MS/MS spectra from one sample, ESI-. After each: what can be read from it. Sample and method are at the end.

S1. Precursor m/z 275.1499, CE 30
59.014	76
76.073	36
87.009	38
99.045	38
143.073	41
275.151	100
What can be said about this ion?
The ion is C13H23O6-. Estimated probability 0.99. Retention 229 s.
Fragment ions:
  m/z 275.151 C13H23O6- (precursor)
  m/z 99.045 C5H7O2- (loss of C8H16O4)
  m/z 87.009 C3H3O3- (loss of C10H20O3)
  m/z 59.014 C2H3O2-

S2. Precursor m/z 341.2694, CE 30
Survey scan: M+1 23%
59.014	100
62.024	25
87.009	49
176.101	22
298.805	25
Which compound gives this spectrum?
The ion is C20H37O4-. Estimated probability 0.99. Retention 229 s.
Fragment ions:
  m/z 87.009 C3H3O3-
  m/z 59.014 C2H3O2-

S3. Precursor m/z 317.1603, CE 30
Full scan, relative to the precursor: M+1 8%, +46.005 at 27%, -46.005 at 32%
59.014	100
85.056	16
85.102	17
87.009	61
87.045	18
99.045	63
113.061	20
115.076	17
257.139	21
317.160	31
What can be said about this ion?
The ion is C15H25O7-. Estimated probability 0.98. Retention 230 s.
Fragment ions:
  m/z 317.160 C15H25O7- (precursor)
  m/z 257.139 C13H21O5- (loss of C2H4O2)
  m/z 115.076 C6H11O2-
  m/z 113.061 C6H9O2-
  m/z 99.045 C5H7O2-
  m/z 87.045 C4H7O2-
  m/z 87.009 C3H3O3-
  m/z 85.102 C6H13-
  m/z 59.014 C2H3O2-

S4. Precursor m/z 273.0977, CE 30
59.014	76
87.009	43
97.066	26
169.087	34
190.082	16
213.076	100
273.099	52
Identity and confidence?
The ion is C12H17O7-. Estimated probability 0.99. Retention 230 s.
Fragment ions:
  m/z 273.099 C12H17O7- (precursor)
  m/z 213.076 C10H13O5- (loss of C2H4O2)
  m/z 169.087 C9H13O3- (loss of C3H4O4)
  m/z 97.066 C6H9O- (loss of C6H8O6)
  m/z 87.009 C3H3O3- (loss of C9H14O4)
  m/z 59.014 C2H3O2-

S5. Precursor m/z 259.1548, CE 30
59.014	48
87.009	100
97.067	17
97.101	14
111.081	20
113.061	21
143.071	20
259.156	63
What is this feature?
The ion is C13H23O5-. Estimated probability 0.99. Retention 231 s.
Fragment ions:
  m/z 259.156 C13H23O5- (precursor)
  m/z 143.071 C7H11O3- (loss of C6H12O2)
  m/z 113.061 C6H9O2- (loss of C7H14O3)
  m/z 111.081 C7H11O- (loss of C6H12O4)
  m/z 97.067 C6H9O- (loss of C7H14O4)
  m/z 87.009 C3H3O3- (loss of C10H20O2)
  m/z 59.014 C2H3O2-

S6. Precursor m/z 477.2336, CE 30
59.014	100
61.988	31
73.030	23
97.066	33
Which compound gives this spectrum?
The ion is C22H37O11-. Estimated probability 0.90. Retention 231 s.
Fragment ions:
  m/z 97.066 C6H9O-
  m/z 73.030 C3H5O2-
  m/z 59.014 C2H3O2-

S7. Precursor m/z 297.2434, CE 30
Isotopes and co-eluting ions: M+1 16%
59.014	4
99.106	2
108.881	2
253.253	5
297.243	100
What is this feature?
The ion is C18H33O3-. Estimated probability 0.98. Retention 232 s.
Ranked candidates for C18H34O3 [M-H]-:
  3-pentadecyloxirane-2-carboxylic acid, CCCCCCCCCCCCCCCC1OC1C(=O)O (0.18)
  3-oxooctadecanoic acid, CCCCCCCCCCCCCCCC(=O)CC(=O)O (0.05)
  other (0.77)
Fragment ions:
  m/z 297.243 C18H33O3- (precursor)
  m/z 253.253 C17H33O- (loss of CO2)
  m/z 59.014 C2H3O2-

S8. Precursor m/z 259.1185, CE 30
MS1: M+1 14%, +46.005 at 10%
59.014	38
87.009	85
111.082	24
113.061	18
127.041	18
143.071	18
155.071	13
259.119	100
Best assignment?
The ion is C12H19O6-. Estimated probability 1.00. Retention 232 s.
Fragment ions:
  m/z 259.119 C12H19O6- (precursor)
  m/z 155.071 C8H11O3- (loss of C4H8O3)
  m/z 143.071 C7H11O3- (loss of C5H8O3)
  m/z 127.041 C6H7O3- (loss of C6H12O3)
  m/z 113.061 C6H9O2- (loss of C6H10O4)
  m/z 111.082 C7H11O- (loss of C5H8O5)
  m/z 87.009 C3H3O3- (loss of C9H16O3)
  m/z 59.014 C2H3O2-

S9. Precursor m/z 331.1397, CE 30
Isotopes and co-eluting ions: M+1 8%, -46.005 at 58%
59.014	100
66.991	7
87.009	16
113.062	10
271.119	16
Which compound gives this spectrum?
The ion is C15H23O8-. Estimated probability 0.99. Retention 232 s.
Fragment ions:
  m/z 271.119 C13H19O6- (loss of C2H4O2)
  m/z 87.009 C3H3O3-
  m/z 59.014 C2H3O2-

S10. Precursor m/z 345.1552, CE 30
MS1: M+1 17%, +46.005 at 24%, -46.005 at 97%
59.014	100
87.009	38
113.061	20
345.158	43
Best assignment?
The ion is C16H25O8-. Estimated probability 0.97. Retention 232 s.
Fragment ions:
  m/z 345.158 C16H25O8- (precursor)
  m/z 113.061 C6H9O2-
  m/z 87.009 C3H3O3-
  m/z 59.014 C2H3O2-

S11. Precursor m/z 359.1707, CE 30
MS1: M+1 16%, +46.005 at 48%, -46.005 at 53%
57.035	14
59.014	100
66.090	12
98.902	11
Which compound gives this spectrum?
The ion is C17H27O8-. Estimated probability 0.94. Retention 232 s.
Fragment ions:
  m/z 59.014 C2H3O2-
  m/z 57.035 C3H5O-

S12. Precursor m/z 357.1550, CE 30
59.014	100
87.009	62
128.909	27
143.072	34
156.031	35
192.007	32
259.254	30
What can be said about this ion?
The ion is C17H25O8-. Estimated probability 0.96. Retention 232 s.
Fragment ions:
  m/z 143.072 C7H11O3-
  m/z 87.009 C3H3O3-
  m/z 59.014 C2H3O2-

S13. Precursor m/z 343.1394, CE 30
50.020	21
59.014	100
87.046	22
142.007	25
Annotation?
The ion is C16H23O8-. Estimated probability 0.95. Retention 232 s.
Fragment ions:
  m/z 87.046 C4H7O2-
  m/z 59.014 C2H3O2-

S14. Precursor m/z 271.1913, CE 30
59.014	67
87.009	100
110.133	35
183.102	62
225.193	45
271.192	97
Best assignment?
The ion is C15H27O4-. Estimated probability 0.97. Retention 232 s.
Fragment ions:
  m/z 271.192 C15H27O4- (precursor)
  m/z 183.102 C10H15O3- (loss of C5H12O)
  m/z 87.009 C3H3O3- (loss of C12H24O)
  m/z 59.014 C2H3O2-

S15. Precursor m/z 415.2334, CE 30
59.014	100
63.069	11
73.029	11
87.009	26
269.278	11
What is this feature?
The ion is C21H35O8-. Estimated probability 0.95. Retention 232 s.
Fragment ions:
  m/z 87.009 C3H3O3-
  m/z 73.029 C3H5O2-
  m/z 59.014 C2H3O2-

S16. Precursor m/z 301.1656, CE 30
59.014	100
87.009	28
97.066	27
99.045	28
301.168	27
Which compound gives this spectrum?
The ion is C15H25O6-. Estimated probability 0.99. Retention 233 s.
Fragment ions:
  m/z 301.168 C15H25O6- (precursor)
  m/z 99.045 C5H7O2-
  m/z 97.066 C6H9O-
  m/z 87.009 C3H3O3-
  m/z 59.014 C2H3O2-

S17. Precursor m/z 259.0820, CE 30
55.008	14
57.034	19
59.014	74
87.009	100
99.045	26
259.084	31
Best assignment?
The ion is C11H15O7-. Estimated probability 0.99. Retention 234 s.
Fragment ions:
  m/z 259.084 C11H15O7- (precursor)
  m/z 99.045 C5H7O2- (loss of C6H8O5)
  m/z 87.009 C3H3O3- (loss of C8H12O4)
  m/z 59.014 C2H3O2-
  m/z 57.034 C3H5O-

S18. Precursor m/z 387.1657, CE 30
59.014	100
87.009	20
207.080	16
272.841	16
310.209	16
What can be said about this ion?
The ion is C18H27O9-. Estimated probability 0.91. Retention 234 s.
Fragment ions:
  m/z 87.009 C3H3O3-
  m/z 59.014 C2H3O2-

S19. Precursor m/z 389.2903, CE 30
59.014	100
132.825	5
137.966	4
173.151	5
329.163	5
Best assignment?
The ion is C21H41O6-. Estimated probability 0.98. Retention 234 s.
Fragment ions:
  m/z 59.014 C2H3O2-

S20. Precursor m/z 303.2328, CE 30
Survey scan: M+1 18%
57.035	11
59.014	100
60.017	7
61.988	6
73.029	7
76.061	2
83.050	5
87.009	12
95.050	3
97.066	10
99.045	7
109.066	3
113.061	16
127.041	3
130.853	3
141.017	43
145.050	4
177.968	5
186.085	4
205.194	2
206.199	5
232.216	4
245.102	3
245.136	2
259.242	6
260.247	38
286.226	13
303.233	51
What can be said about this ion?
C20H31O2-; most likely C20H32O2 as [M-H]-. No structure assigned. Estimated probability 0.91. Retention 234 s.
Fragment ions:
  m/z 303.233 C20H31O2- (precursor)
  m/z 259.242 C19H31- (loss of CO2)
  m/z 113.061 C6H9O2- (loss of C14H22)
  m/z 99.045 C5H7O2-
  m/z 97.066 C6H9O-
  m/z 83.050 C5H7O-
  m/z 73.029 C3H5O2-
  m/z 59.014 C2H3O2-
  m/z 57.035 C3H5O-

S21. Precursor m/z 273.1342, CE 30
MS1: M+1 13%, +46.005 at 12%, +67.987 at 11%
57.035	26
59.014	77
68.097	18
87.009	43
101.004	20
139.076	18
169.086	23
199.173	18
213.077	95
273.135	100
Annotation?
The ion is C13H21O6-. Estimated probability 1.00. Retention 235 s.
Fragment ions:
  m/z 273.135 C13H21O6- (precursor)
  m/z 213.077 C10H13O5- (loss of C3H8O)
  m/z 139.076 C8H11O2- (loss of C5H10O4)
  m/z 87.009 C3H3O3- (loss of C10H18O3)
  m/z 59.014 C2H3O2-
  m/z 57.035 C3H5O-

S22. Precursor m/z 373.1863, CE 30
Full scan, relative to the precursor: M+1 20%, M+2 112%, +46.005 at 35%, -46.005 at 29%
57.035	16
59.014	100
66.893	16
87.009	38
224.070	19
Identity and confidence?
The ion is C18H29O8-. Estimated probability 0.96. Retention 235 s.
Fragment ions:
  m/z 224.070 C11H12O5-•
  m/z 87.009 C3H3O3-
  m/z 59.014 C2H3O2-
  m/z 57.035 C3H5O-

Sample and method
Organism: Caenorhabditis elegans
Acquired on: Thermo Orbitrap ID-X Tribrid
This injection: material: whole worms (day 1 adults); method: negative mode lipidomics, C18; time: day 1 adult; medium: NGM plates with OP50, 51 mM NaCl; genotype: osm-8(dr170) mutant; chromatography: Reversed phase; Thermo Accucore Vanquish C18+ UHPLC (100 x 2.1mm, 1.5um)
Title: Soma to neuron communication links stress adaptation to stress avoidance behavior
